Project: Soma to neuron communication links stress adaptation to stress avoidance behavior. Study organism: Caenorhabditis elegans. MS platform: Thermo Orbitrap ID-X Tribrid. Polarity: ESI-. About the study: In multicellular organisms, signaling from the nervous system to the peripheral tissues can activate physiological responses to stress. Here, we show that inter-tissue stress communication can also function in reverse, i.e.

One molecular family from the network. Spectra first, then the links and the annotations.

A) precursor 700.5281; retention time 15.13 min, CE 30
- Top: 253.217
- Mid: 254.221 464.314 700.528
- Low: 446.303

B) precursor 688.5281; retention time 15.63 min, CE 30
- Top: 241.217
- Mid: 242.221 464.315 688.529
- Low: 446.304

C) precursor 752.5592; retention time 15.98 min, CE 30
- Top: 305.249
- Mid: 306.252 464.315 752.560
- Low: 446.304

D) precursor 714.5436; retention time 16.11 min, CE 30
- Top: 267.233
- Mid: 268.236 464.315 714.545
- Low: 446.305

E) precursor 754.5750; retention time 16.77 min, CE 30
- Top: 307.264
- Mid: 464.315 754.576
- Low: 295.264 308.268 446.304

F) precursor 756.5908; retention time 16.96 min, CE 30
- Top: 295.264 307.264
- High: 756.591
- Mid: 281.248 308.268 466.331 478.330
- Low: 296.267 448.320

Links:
A to D: +14.015, +CH2
B to A: +12.000, +C
D to C: +38.016, +C3H2
D to E: +40.031, +C3H4
E to F: +2.016, +H2

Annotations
A: C39H75NO7P-; most likely C39H76NO7P as [M-H]-. No structure assigned. Likely class: Glycerophospholipids.
D: C40H77NO7P-; most likely C40H78NO7P as [M-H]-. No structure assigned. Likely class: Glycerophospholipids.
B: Ion formula C38H75NO7P-; adduct and structure open. Likely class: Glycerophospholipids.
C: Fragment formulas: 464.315 C23H47NO6P-, 446.304 C23H45NO5P-, 305.249 C20H33O2-. C43H79NO7P-; most likely C43H80NO7P as [M-H]-. No structure assigned. Likely class: Glycerophospholipids.
E: Ion formula C43H81NO7P-; adduct and structure open. Likely class: Glycerophospholipids.
F: Ion formula C43H83NO7P-; adduct and structure open. Likely class: Glycerophospholipids.
